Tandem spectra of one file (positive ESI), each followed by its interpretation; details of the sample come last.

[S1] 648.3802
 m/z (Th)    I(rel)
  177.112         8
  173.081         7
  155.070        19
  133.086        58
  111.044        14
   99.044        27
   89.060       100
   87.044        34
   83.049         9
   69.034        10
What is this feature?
C28H58NO15+; most likely C28H54O15 as [M+NH4]+. No structure assigned. Estimated probability 0.93. RT 167 s.
Chance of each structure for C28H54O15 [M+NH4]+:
- OCCOCCOCCOCCOCCOCCOC1COC2C(OCCOCCOCCOCCOCCO)COC12 (in silico), p=0.14
- something else, p=0.86

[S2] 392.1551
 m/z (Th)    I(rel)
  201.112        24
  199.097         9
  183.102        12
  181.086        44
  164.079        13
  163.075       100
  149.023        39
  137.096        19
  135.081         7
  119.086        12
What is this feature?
C16H26NO10+; most likely C16H22O10 as [M+NH4]+. No structure assigned. Estimated probability 0.95. RT 168 s.
Chance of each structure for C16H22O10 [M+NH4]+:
- CC(=CC1C(C(=O)OC2OC(C(=O)O)C(O)C(O)C2O)C1(C)C)C(=O)O, p=0.13
- something else, p=0.87

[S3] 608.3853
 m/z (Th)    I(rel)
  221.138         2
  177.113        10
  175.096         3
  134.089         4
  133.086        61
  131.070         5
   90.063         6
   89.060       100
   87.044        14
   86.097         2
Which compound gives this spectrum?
Tentative: HO-PEG13-OH (C26H54O14, [M+NH4]+), OCCOCCOCCOCCOCCOCCOCCOCCOCCOCCOCCOCCOCCO, or a close isomer. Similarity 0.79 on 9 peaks. RT 168 s.

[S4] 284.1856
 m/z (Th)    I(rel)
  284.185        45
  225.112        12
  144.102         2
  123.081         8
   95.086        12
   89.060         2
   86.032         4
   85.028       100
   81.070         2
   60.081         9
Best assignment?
Level 3: CAR 8:2 | C15H25NO4 | [M+H]+. The chain is known only by its carbons and double bonds. RT 169 s.

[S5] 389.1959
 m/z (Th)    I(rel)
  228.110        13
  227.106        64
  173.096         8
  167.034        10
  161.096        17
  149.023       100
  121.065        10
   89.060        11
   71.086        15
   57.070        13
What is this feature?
C22H29O6+; most likely C22H28O6 as [M+H]+. No structure assigned. Estimated probability 0.93. RT 170 s.
Chance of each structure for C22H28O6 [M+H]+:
- COc1ccc(Cc2cccc(C)c2OC2CC(CO)C(O)C(O)C2O)cc1, p=0.06
- COc1ccc(Cc2c(C)cccc2OC2CC(CO)C(O)C(O)C2O)cc1, p=0.04
- COc1ccc(Cc2cc(C)ccc2OC2CC(CO)C(O)C(O)C2O)cc1, p=0.03
- something else, p=0.87

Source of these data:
Species: Homo sapiens
MS platform: Q Exactive
Study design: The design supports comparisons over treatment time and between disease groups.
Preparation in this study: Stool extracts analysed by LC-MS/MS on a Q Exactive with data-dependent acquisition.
This injection: material: feces; clinical group: Crohn's disease; time: week 2
Dataset: Untargeted Metabolomics Samples UCSD
